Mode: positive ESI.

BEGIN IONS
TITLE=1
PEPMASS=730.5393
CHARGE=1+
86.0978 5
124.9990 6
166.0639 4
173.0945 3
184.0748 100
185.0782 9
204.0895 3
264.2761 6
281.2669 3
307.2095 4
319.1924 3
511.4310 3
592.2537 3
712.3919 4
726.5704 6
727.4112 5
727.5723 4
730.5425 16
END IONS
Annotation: Fragments are those of a phosphatidylcholine. Mass fits PC 32:2, C40H76NO8P, as [M+H]+. Eluted at 562 s.
Fragment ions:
86.0978 C5H12N+
184.0748 C5H15NO4P+
730.5425 C40H77NO8P+ (precursor)

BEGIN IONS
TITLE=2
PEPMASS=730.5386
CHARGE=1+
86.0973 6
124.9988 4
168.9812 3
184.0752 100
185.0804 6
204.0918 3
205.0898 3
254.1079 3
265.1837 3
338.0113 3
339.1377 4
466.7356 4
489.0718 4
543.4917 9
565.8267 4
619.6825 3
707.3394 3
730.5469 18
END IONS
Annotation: Fragments are those of a phosphatidylcholine. Mass fits PC 32:2, C40H76NO8P, as [M+H]+. Eluted at 565 s.
Fragment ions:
86.0973 C5H12N+
184.0752 C5H15NO4P+
543.4917 C33H68O3P+
730.5469 C40H77NO8P+ (precursor)

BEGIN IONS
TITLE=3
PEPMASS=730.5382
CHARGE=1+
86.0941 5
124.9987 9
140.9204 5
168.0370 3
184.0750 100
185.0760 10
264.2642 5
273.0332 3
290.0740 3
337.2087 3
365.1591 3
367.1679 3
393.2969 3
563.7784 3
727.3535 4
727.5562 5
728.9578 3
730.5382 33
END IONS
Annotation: Level 3: PC 32:2 | C40H76NO8P | [M+H]+. Only the total of carbons and double bonds is known. Eluted at 566 s.
Fragment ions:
184.0750 C5H15NO4P+
730.5382 C40H77NO8P+ (precursor)

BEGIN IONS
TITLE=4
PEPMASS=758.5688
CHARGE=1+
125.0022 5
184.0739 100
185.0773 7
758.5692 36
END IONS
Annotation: [M+H]+ of PC 34:2, C42H80NO8P (rule-based lipid annotation). Eluted at 567 s.
Fragment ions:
184.0739 C5H15NO4P+
758.5692 C42H81NO8P+ (precursor)

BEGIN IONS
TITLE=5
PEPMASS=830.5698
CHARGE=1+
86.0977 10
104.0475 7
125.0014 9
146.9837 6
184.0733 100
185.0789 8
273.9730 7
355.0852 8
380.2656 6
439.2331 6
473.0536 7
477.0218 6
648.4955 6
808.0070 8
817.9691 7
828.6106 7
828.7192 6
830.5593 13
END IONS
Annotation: Ion formula C48H81NO8P+; adduct and structure open. Likely class: Glycerophospholipids. Eluted at 575 s.
Fragment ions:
86.0977 C5H12N+
125.0014 C2H6O4P+
184.0733 C9H12O4+•

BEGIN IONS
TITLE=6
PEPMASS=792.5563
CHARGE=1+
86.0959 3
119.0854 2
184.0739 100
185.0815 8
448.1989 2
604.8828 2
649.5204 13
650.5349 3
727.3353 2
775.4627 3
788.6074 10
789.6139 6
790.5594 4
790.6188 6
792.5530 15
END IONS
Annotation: Ion formula C45H79NO8P+; adduct and structure open. Likely class: Glycerophospholipids. Eluted at 582 s.
Fragment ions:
184.0739 C5H15NO4P+
185.0815 C9H13O4+
792.5530 C45H79NO8P+ (precursor)

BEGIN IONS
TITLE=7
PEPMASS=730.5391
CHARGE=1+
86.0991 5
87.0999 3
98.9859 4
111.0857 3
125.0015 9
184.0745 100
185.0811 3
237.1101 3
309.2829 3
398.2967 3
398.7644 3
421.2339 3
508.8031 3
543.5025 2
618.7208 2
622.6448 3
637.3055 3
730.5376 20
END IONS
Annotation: phosphatidylcholine; PC 32:2; C40H76NO8P; [M+H]+. Eluted at 594 s.
Fragment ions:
125.0015 C2H6O4P+
184.0745 C5H15NO4P+
730.5376 C40H77NO8P+ (precursor)

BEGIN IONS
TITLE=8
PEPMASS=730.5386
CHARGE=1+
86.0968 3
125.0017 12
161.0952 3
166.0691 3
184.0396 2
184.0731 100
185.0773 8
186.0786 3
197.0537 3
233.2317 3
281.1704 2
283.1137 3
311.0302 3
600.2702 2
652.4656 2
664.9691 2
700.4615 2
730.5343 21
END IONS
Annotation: Lipid: PC 32:2 (C40H76NO8P, [M+H]+). Eluted at 595 s.
Fragment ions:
184.0731 C9H12O4+•
730.5343 C40H77NO8P+ (precursor)

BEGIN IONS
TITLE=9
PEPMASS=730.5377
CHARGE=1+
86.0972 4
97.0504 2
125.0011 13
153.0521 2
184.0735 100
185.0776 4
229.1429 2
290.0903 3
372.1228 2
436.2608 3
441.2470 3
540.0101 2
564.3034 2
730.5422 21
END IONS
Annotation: phosphatidylcholine; PC 32:2; C40H76NO8P; [M+H]+. Eluted at 596 s.
Fragment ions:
86.0972 C5H12N+
125.0011 C2H6O4P+
184.0735 C5H15NO4P+
730.5422 C40H77NO8P+ (precursor)

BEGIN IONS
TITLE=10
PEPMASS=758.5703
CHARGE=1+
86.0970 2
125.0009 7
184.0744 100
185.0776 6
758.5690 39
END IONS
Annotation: Level 3: PC 34:2 | C42H80NO8P | [M+H]+. Only the total of carbons and double bonds is known. Eluted at 599 s.
Fragment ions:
125.0009 C2H6O4P+
184.0744 C5H15NO4P+
758.5690 C42H81NO8P+ (precursor)

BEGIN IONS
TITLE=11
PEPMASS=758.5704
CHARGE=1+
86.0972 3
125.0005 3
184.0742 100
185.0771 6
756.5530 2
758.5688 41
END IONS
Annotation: phosphatidylcholine; PC 34:2; C42H80NO8P; [M+H]+. Eluted at 601 s.
Fragment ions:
184.0742 C5H15NO4P+
758.5688 C42H81NO8P+ (precursor)

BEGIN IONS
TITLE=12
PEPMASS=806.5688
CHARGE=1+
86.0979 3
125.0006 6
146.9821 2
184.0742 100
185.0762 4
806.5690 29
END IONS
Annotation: Likely formula C46H80NO8P ([M+H]+, ion C46H81NO8P+). Likely class: Glycerophospholipids. Eluted at 605 s.
Fragment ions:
125.0006 C2H6O4P+
184.0742 C5H15NO4P+
806.5690 C46H81NO8P+ (precursor)

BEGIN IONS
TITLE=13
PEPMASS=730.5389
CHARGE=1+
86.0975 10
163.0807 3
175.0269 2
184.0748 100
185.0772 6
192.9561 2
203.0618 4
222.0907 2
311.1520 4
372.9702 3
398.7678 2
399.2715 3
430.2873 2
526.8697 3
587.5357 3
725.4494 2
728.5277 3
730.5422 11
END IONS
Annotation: Fragments are those of a phosphatidylcholine. Mass fits PC 32:2, C40H76NO8P, as [M+H]+. Only the total of carbons and double bonds is known. Eluted at 605 s.
Fragment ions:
86.0975 C5H12N+
184.0748 C5H15NO4P+
730.5422 C40H77NO8P+ (precursor)

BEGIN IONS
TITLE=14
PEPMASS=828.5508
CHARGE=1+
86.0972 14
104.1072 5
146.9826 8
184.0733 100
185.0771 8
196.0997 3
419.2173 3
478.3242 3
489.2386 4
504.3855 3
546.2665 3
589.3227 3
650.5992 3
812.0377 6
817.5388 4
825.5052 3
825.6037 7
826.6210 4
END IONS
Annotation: Ion formula C46H80NNaO8P+; adduct and structure open. Likely class: Glycerophospholipids. This ion alone may not settle the call. Eluted at 608 s.
Fragment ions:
86.0972 C5H12N+
104.1072 C5H14NO+
146.9826 C2H5NaO4P+
184.0733 C9H12O4+•

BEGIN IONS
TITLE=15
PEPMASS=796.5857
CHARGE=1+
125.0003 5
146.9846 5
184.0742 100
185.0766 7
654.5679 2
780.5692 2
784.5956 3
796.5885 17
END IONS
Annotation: Tentative composition C45H83NO8P+. Eluted at 609 s.
Fragment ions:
125.0003 C2H6O4P+
146.9846 C4H4O4P+
184.0742 C5H15NO4P+
796.5885 C45H83NO8P+ (precursor)

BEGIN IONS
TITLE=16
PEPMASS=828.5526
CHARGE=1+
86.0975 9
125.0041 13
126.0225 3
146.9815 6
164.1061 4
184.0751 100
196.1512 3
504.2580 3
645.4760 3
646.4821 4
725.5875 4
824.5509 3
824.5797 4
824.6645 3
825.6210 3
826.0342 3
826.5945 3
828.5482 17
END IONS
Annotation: Ion formula C46H80NNaO8P+; adduct and structure open. Likely class: Glycerophospholipids. This ion alone may not settle the call. Eluted at 609 s.
Fragment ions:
86.0975 C5H12N+
828.5482 C46H80NNaO8P+ (precursor)

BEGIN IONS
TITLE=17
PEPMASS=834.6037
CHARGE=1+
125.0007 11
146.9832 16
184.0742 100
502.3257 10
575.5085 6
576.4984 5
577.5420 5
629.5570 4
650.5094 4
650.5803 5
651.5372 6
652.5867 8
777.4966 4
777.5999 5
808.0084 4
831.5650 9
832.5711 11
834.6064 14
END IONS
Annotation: Lipid PC 40:6 (C48H84NO8P, [M+H]+); chains and positions are not fixed. Eluted at 610 s.
Fragment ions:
125.0007 C2H6O4P+
184.0742 C5H15NO4P+
502.3257 C30H47O4P+•
575.5085 C37H67O4+
834.6064 C48H85NO8P+ (precursor)

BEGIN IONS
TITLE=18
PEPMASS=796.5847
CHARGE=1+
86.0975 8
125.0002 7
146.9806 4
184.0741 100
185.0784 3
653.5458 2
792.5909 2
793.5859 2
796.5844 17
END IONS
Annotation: Tentative composition C45H83NO8P+. Eluted at 610 s.
Fragment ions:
86.0975 C5H12N+
125.0002 C2H6O4P+
184.0741 C5H15NO4P+
796.5844 C45H83NO8P+ (precursor)

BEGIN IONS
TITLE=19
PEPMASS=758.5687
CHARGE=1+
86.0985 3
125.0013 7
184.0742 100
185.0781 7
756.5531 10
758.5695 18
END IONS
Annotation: phosphatidylcholine; PC 34:2; C42H80NO8P; [M+H]+. Eluted at 612 s.
Fragment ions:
125.0013 C2H6O4P+
184.0742 C5H15NO4P+
758.5695 C42H81NO8P+ (precursor)

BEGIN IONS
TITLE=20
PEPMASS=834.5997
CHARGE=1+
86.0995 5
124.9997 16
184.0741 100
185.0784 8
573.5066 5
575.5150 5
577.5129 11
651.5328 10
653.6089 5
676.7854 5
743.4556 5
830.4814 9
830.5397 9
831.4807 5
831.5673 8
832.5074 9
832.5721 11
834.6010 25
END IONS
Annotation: Fragments are those of a phosphatidylcholine. Mass fits PC 40:6, C48H84NO8P, as [M+H]+. Eluted at 613 s.
Fragment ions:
124.9997 C2H6O4P+
184.0741 C5H15NO4P+
653.6089 C41H81O5+
834.6010 C48H85NO8P+ (precursor)

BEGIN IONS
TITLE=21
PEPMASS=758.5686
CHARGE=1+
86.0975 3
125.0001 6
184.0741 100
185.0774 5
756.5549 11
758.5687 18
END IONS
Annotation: Lipid: PC 34:2 (C42H80NO8P, [M+H]+). Only the total of carbons and double bonds is known. Eluted at 613 s.
Fragment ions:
125.0001 C2H6O4P+
184.0741 C5H15NO4P+
758.5687 C42H81NO8P+ (precursor)

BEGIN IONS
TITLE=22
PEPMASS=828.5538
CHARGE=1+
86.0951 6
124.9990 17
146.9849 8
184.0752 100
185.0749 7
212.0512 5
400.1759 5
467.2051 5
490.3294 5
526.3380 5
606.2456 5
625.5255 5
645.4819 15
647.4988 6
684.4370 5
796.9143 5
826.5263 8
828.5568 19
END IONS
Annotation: Likely formula C48H78NO8P ([M+H]+, ion C48H79NO8P+). Likely class: Glycerophospholipids. Eluted at 615 s.
Fragment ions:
146.9849 C4H4O4P+
184.0752 C5H15NO4P+
490.3294 C25H49NO6P+
828.5568 C48H79NO8P+ (precursor)

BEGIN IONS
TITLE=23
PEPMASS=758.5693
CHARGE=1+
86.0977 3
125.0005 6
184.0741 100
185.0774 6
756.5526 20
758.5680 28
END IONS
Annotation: Level 3: PC 34:2 | C42H80NO8P | [M+H]+. Only the total of carbons and double bonds is known. Eluted at 615 s.
Fragment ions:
125.0005 C2H6O4P+
184.0741 C5H15NO4P+
758.5680 C42H81NO8P+ (precursor)

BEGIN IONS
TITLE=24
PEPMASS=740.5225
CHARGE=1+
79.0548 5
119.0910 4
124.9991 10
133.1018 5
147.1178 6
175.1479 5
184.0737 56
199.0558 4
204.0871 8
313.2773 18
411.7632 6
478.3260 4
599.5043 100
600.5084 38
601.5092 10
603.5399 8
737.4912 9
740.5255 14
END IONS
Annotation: Ion formula C41H75NO8P+; adduct and structure open. Likely class: Glycerophospholipids. Eluted at 623 s.
Fragment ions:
79.0548 C6H7+
133.1018 C10H13+
147.1178 C11H15+
184.0737 C5H15NO4P+
204.0871 C8H14NO5+
313.2773 C19H37O3+
599.5043 C39H67O4+
603.5399 C39H71O4+
740.5255 C41H75NO8P+ (precursor)

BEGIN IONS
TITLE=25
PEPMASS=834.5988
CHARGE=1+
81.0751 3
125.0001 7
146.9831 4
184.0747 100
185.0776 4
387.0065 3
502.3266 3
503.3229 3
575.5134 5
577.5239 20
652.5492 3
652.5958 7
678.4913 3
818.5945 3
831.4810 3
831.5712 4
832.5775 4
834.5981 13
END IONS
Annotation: Likely formula C48H84NO8P ([M+H]+, ion C48H85NO8P+). Likely class: Glycerophospholipids. Eluted at 625 s.
Fragment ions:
125.0001 C2H6O4P+
184.0747 C5H15NO4P+
577.5239 C37H69O4+
834.5981 C48H85NO8P+ (precursor)

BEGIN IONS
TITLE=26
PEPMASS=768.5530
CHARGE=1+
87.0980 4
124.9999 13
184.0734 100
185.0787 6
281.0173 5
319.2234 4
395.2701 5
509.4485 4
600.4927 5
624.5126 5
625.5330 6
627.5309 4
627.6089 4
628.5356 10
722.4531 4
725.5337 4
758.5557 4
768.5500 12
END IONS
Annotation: Ion formula C43H79NO8P+; adduct and structure open. Likely class: Glycerophospholipids. Eluted at 629 s.
Fragment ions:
124.9999 C2H6O4P+
184.0734 C9H12O4+•
625.5330 C38H74O4P+
628.5356 C40H70NO4+
768.5500 C43H79NO8P+ (precursor)

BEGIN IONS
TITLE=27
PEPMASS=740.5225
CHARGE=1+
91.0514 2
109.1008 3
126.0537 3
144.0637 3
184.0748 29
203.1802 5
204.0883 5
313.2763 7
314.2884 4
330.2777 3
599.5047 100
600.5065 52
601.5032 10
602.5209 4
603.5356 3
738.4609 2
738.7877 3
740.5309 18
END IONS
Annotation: Ion formula C41H75NO8P+; adduct and structure open. Likely class: Glycerophospholipids. Eluted at 630 s.
Fragment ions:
184.0748 C5H15NO4P+
203.1802 C15H23+
204.0883 C8H14NO5+
313.2763 C19H37O3+
599.5047 C39H67O4+
740.5309 C41H75NO8P+ (precursor)

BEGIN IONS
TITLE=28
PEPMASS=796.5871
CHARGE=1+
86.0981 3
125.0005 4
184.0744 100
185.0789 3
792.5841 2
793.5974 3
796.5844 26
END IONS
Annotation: Ion formula C45H83NO8P+; adduct and structure open. Likely class: Glycerophospholipids. Eluted at 633 s.
Fragment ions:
184.0744 C5H15NO4P+
796.5844 C45H83NO8P+ (precursor)

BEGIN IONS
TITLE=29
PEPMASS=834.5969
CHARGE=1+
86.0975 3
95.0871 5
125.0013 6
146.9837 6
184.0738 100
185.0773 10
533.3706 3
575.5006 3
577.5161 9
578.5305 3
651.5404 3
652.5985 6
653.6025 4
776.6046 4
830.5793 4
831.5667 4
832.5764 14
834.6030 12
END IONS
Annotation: Lipid PC 40:6 (C48H84NO8P, [M+H]+); chains and positions are not fixed. Eluted at 636 s.
Fragment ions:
95.0871 C7H11+
125.0013 C2H6O4P+
184.0738 C5H15NO4P+
834.6030 C48H85NO8P+ (precursor)

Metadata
Instrument: maXis 4G
Study design: Plasma from portal vein and peripheral blood of germ-free and specific-pathogen-free mice was profiled to see how the gut microbiota shapes circulating metabolites such as bile acids. Each sample was run undiluted and at 10x dilution.
Run type: blank
Title: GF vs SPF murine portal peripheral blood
